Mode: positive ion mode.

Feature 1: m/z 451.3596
STRONG:
89.0591 133.0855 177.1117 257.2490 [C16H33O2+] 283.1757 [C12H27O7+] 451.3619 [precursor]
MEDIUM:
85.1006 [C6H13+] 117.0921 [C6H13O2+] 151.0929 169.1949 [C12H25+] 213.2201 [C14H29O+] 407.3369 [C22H47O6+] 449.2915 449.3491
Interpretation: Ion C24H51O7+, likely [M+H]+ of C24H50O7; structure open. Likely class: Organooxygen compounds. Estimated probability 0.96. Eluted at 6.7 min.
Chance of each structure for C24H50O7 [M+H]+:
Hexaethylene glycol monododecyl ether, CCCCCCCCCCCCOCCOCCOCCOCCOCCOCCO, p=0.46
none of these, p=0.54

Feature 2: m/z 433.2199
STRONG:
107.0484 [C7H7O+] 187.1101 [C13H15O+] 307.1693 [C21H23O2+] 308.1714 349.1787 [C23H25O3+] 361.1787 [C24H25O3+]
MEDIUM:
107.0697 [C4H11O3+] 131.0480 [C9H7O+] 157.0706 181.0470 185.0965 [C13H13O+] 187.0767 [C12H11O2+] 189.1266 [C13H17O+] 203.0704 [C12H11O3+]
Interpretation: Ion C24H33O7+, likely [M+H]+ of C24H32O7; structure open. Estimated probability 0.94. Eluted at 3.7 min.

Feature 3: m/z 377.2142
STRONG:
171.1013 [C9H15O3+] 189.1114 [C9H17O4+]
MEDIUM:
97.1005 [C7H13+] 108.0938 125.0954 [C8H13O+] 157.0994 [C12H13+] 172.0993 190.1157 191.1131 251.1898 284.1145 344.2010 354.1714 375.2011
Interpretation: Composition C18H33O8+; not identified further. Estimated probability 0.94. Eluted at 3.2 min.

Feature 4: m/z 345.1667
STRONG:
133.0634 [C9H9O+] 137.0593 [C8H9O2+] 163.0738 [C10H11O2+] 295.1354 [C19H19O3+] 327.1561 [C20H23O4+]
MEDIUM:
117.0689 [C9H9+] 119.0519 131.0459 145.0659 [C10H9O+] 151.0740 [C9H11O2+] 177.0888 [C11H13O2+] 181.0487 [C9H9O4+] 182.0492 189.0941
Interpretation: Composition C20H25O5+; not identified further. Estimated probability 0.97. Eluted at 3.0 min.
Chance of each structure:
Secoisolariciresinol, COc1cc(CC(CO)C(CO)Cc2ccc(O)c(OC)c2)ccc1O as [M+H-H2O]+, p=0.30
3,4-Divanillyltetrahydrofuran, COc1cc(CC2COCC2Cc2ccc(O)c(OC)c2)ccc1O as [M+H]+, p=0.12
none of these, p=0.58

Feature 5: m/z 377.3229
STRONG:
89.0585 195.1235 [C8H19O5+] 377.3264 [precursor]
MEDIUM:
85.1005 [C6H13+] 107.0703 [C4H11O3+] 133.0846 151.0956 [C6H15O4+] 177.1117 183.2110 [C13H27+] 196.1218 271.2646 [C17H35O2+]
WEAK:
117.0959 197.1342 227.2378 [C15H31O+]
Interpretation: Ion C21H45O5+, likely [M+H]+ of C21H44O5; structure open. Likely class: Organooxygen compounds. Estimated probability 0.93. Eluted at 7.1 min.
Chance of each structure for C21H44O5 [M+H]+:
2-[2-[2-(2-tridecoxyethoxy)ethoxy]ethoxy]ethanol, CCCCCCCCCCCCCOCCOCCOCCOCCO, p=0.43
2-[2-[2-[2-(11-methyldodecoxy)ethoxy]ethoxy]ethoxy]ethanol, CC(C)CCCCCCCCCCOCCOCCOCCOCCO, p=0.05
none of these, p=0.52

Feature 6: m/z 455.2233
STRONG:
239.1238 [C11H20NaO4+] 455.2257 [precursor]
MEDIUM:
211.0922 [C9H16NaO4+] 240.1235 267.1192 453.2398
WEAK:
125.0935 [C6H14NaO+] 158.0989 226.9332 241.1287 245.1398 [C12H21O5+] 336.6624 437.2814 452.7217
Interpretation: Tentative composition C21H36NaO9+. Eluted at 4.4 min.

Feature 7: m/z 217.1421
STRONG:
125.0962 [C8H13O+] 199.1320 [C11H19O3+] 217.1441 [precursor]
MEDIUM:
97.0999 [C7H13+] 107.0834 135.0793 [C9H11O+] 153.0900 [C9H13O2+] 171.0970 171.1396 [C10H19O2+]
WEAK:
93.0694 [C7H9+] 126.0975 153.1161 185.0815 189.1106 [C9H17O4+]
Interpretation: Ion C11H21O4+, likely [M+H]+ of C11H20O4; structure open. Estimated probability 0.90. Eluted at 4.4 min.
Chance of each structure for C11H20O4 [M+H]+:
azelaic acid monoethyl ester, CCOC(=O)CCCCCCCC(=O)O, p=0.54
Undecanedioic acid, O=C(O)CCCCCCCCCC(=O)O, p=0.03
none of these, p=0.43

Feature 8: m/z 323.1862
STRONG:
95.0854 [C7H11+] 183.1734 [C12H23O+]
MEDIUM:
83.0841 [C6H11+] 85.1007 [C6H13+] 97.0987 109.1008 [C8H13+] 123.1156 [C9H15+] 184.1774 201.1851 [C12H25O2+] 323.1844
WEAK:
82.0937 99.1174 107.0863 165.1629
Interpretation: Ion C15H31O5S+, likely [M+H]+ of C15H30O5S; structure open. Estimated probability 0.94. Eluted at 5.1 min.
Chance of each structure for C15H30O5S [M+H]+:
3-dodecanoyloxypropane-1-sulfonic acid, CCCCCCCCCCCC(=O)OCCCS(=O)(=O)O, p=0.23
none of these, p=0.77

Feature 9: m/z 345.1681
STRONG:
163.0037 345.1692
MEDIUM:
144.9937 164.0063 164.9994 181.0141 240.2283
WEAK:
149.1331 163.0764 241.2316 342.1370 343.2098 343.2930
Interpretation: Ion C15H30NaO5S+, likely [M+Na]+ of C15H30O5S; structure open. Likely class: Fatty Acyls. Estimated probability 0.93. Eluted at 5.0 min.

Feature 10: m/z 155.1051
STRONG:
137.0958 [C9H13O+] 155.1060 [precursor]
MEDIUM:
93.0708 [C7H9+] 95.0848 [C7H11+] 99.0441 [C5H7O2+] 99.0821 [C6H11O+] 101.0007 109.0993 [C8H13+] 113.0579 [C6H9O2+] 119.0859 [C9H11+] 121.0284 127.1088 127.9979 140.0427
Interpretation: Composition C9H15O2+; not identified further. Estimated probability 0.97. Eluted at 3.8 min.
Chance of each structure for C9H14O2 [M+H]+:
5-pentyl-3H-furan-2-one, CCCCCC1=CCC(=O)O1, p=0.06
Octahydrocoumarin, trans-(-)-, O=C1CCC2CCCCC2O1, p=0.05
none of these, p=0.89

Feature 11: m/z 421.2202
STRONG:
341.2664 [C18H38NaO4+]
MEDIUM:
342.2685 421.2229 [precursor]
WEAK:
320.2941
Interpretation: Ion C18H38NaO7S+, likely [M+Na]+ of C18H38O7S; structure open. Likely class: Organic sulfuric acids and derivatives. Estimated probability 0.99. Eluted at 5.8 min.
Chance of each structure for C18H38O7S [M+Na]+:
2-[2-(2-dodecoxyethoxy)ethoxy]ethyl hydrogen sulfate, CCCCCCCCCCCCOCCOCCOCCOS(=O)(=O)O, p=0.46
none of these, p=0.54

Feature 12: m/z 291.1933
STRONG:
161.0589 [C10H9O2+ (piece *C(=O)C=Cc1ccc(OC)cc1)] 179.0702 [C10H11O3+ (piece *OC(=O)C=Cc1ccc(OC)cc1)]
MEDIUM:
133.0644 [C9H9O+ (piece *C=Cc1ccc(OC)cc1)] 162.0636 180.0756
WEAK:
77.0436 109.0789 113.1360 163.0671 164.1694 178.0611 190.0012 249.2247 289.1526
Interpretation: [M+H]+ of C18H26O3: Octinoxate, CCCCC(CC)COC(=O)C=Cc1ccc(OC)cc1. Likely class: Cinnamic acids and derivatives. Estimated probability 0.98. Eluted at 7.4 min.
Chance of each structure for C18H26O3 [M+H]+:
Octinoxate, CCCCC(CC)COC(=O)C=Cc1ccc(OC)cc1, p=0.98
none of these, p=0.02

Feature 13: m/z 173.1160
STRONG:
155.1055 [C9H15O2+]
MEDIUM:
93.0683 [C7H9+] 95.0844 [C7H11+] 96.0864 109.0989 119.0838 [C9H11+] 124.0346 137.0959 [C9H13O+] 142.0565 155.0605 156.1080
WEAK:
99.0758 127.1101 [C8H15O+] 173.1150 [precursor]
Interpretation: Ion C9H17O3+, likely [M+H]+ of C9H16O3; structure open. Estimated probability 0.93. Eluted at 3.8 min.
Chance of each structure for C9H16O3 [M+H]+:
Hexacyclonate, O=C(O)CC1(CO)CCCCC1, p=0.24
6-(2-hydroxybutyl)oxan-2-one, CCC(O)CC1CCCC(=O)O1, p=0.09
FA 9:1+1O, O=CCCCCCCCC(=O)O, p=0.08
8-oxo-nonanoic acid, CC(=O)CCCCCCC(=O)O, p=0.07
none of these, p=0.52

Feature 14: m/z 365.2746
STRONG:
365.2792 [precursor]
MEDIUM:
126.0529 240.2309 [C15H30NO+] 262.2143 263.2163 307.2725
WEAK:
128.0591 193.0036 220.1376 249.7219 277.1339 309.2893 321.1829 363.2458
Interpretation: [M+Na]+ of C19H38N2O3: Lauramidopropyl betaine, CCCCCCCCCCCC(=O)NCCC[N+](C)(C)CC(=O)[O-], or an isomer much like it. Estimated probability 1.00. Eluted at 4.7 min.
Chance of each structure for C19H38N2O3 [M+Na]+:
Lauramidopropyl betaine, CCCCCCCCCCCC(=O)NCCC[N+](C)(C)CC(=O)[O-], p=1.00
none of these, p=0.00

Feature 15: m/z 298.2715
STRONG:
239.2374 [C16H31O+] 257.2472 [C16H33O2+]
MEDIUM:
89.0590 95.0848 [C7H11+] 97.0993 [C7H13+] 103.0745 [C5H11O2+] 117.0899 [C6H13O2+] 201.1983 240.2393 258.2505 275.2601
WEAK:
123.1134 125.0955 153.1264 [C10H17O+]
Interpretation: Composition C18H36NO2+; not identified further. Estimated probability 0.95. Eluted at 7.9 min.

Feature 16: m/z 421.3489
STRONG:
89.0595 133.0862 239.1496 [C10H23O6+] 421.3527 [precursor]
MEDIUM:
85.0994 [C6H13+] 113.1303 117.0911 [C6H13O2+] 151.0939 177.1133 183.2102 [C13H27+] 227.2315 240.1545 271.2627 [C17H35O2+] 315.2939
Interpretation: Ion C23H49O6+, likely [M+H]+ of C23H48O6; structure open. Likely class: Organooxygen compounds. Estimated probability 0.93. Eluted at 7.1 min.
Chance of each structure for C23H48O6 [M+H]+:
2-[2-[2-[2-(2-tridecoxyethoxy)ethoxy]ethoxy]ethoxy]ethanol, CCCCCCCCCCCCCOCCOCCOCCOCCOCCO, p=0.46
CC(C)CC(C)CC(C)CC(C)COCCOCCOCCOCCOCCO, p=0.04
CC(C)CC(C)CCCC(C)CCOCCOCCOCCOCCOCCO, p=0.03
none of these, p=0.47

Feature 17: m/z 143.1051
STRONG:
84.9584 97.0996 [C7H13+] 125.0949 [C8H13O+] 143.1047 [precursor]
MEDIUM:
83.0849 [C6H11+] 94.9167 107.0852 [C8H11+] 113.9651 116.9698 124.9940 125.0585 125.9839 126.1015 138.0455
Interpretation: Ion C8H15O2+, likely [M+H]+ of C8H14O2; structure open. Estimated probability 0.94. Eluted at 3.4 min.
Chance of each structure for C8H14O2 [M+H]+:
CCCC1CCCC(=O)O1, p=0.19
gamma-Octanolactone, CCCCC1CCC(=O)O1, p=0.05
none of these, p=0.76

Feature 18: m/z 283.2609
STRONG:
97.0642 [C6H9O+] 111.0768 111.1145 121.0996 [C9H13+] 149.1293 157.1201 167.1418 [C11H19O+] 191.1788 213.1892 247.2406 [C18H31+] 265.2536 [C18H33O+] 283.2649 [precursor]
MEDIUM:
129.0891 [C7H13O2+] 181.1562
Interpretation: Composition C18H35O2+; not identified further. Estimated probability 0.97. Eluted at 8.0 min.

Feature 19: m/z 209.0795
STRONG:
177.0534 [C10H9O3+] 209.0813 [precursor]
MEDIUM:
121.0646 [C8H9O+] 133.1006 145.0273 [C9H5O2+] 149.0585 [C9H9O2+] 153.0540 [C8H9O3+] 163.0735 [C10H11O2+] 165.0491 166.0193 181.0849 [C10H13O3+] 188.0720 191.0685 [C11H11O3+] 191.1079
Interpretation: Composition C11H13O4+; not identified further. Estimated probability 0.97. Eluted at 3.2 min.
Chance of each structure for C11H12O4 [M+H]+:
Sinapaldehyde, COc1cc(C=CC=O)cc(OC)c1O, p=0.07
COC(=O)C1=COC2OCC3=CCC1C32, p=0.03
none of these, p=0.90

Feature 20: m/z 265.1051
STRONG:
173.0583 [C11H9O2+] 190.0635 205.0846 [C12H13O3+] 217.0846 [C13H13O3+] 235.0952 [C13H15O4+]
MEDIUM:
145.0638 [C10H9O+] 191.1049 [C12H15O2+] 202.0603 203.0707 [C12H11O3+] 206.0940 209.1173 [C12H17O3+] 223.0964 [C12H15O4+] 228.1270 236.0958
Interpretation: Composition C14H17O5+; not identified further. Estimated probability 1.00. Eluted at 3.1 min.
Chance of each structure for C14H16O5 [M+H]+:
COC(=O)C=CC=Cc1cc(OC)c(O)c(OC)c1, p=0.13
none of these, p=0.87

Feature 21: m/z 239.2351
STRONG:
83.0862 [C6H11+] 85.0993 [C6H13+] 95.0856 [C7H11+] 97.0994 [C7H13+] 99.1156 [C7H15+] 109.1019 [C8H13+] 111.1130 123.1173 [C9H15+]
MEDIUM:
81.0670 109.1289 113.1269 137.1292 138.1329 239.2365 [precursor]
Interpretation: Composition C16H31O+; not identified further. Likely class: Fatty Acyls. Estimated probability 1.00. Eluted at 7.9 min.

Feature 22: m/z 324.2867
STRONG:
111.0813 [C7H11O+] 247.2406 [C18H31+] 265.2517 [C18H33O+] 283.2648 [C18H35O2+] 284.2642
MEDIUM:
123.1137 135.1169 [C10H15+] 143.1020 149.1334 [C11H17+] 157.1227 [C9H17O2+] 163.1495 [C12H19+] 181.1619 185.1517 [C11H21O2+] 266.2568
Interpretation: Composition C20H38NO2+; not identified further. Estimated probability 0.98. Eluted at 8.0 min.

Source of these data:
Source: Homo sapiens
Mass spectrometer: maXis
Material: hand skin swab
Time: 4 months after first collection (Time2)
Extract: ethanol-water (1:1)
Method: maXis Impact, ESI positive
Project: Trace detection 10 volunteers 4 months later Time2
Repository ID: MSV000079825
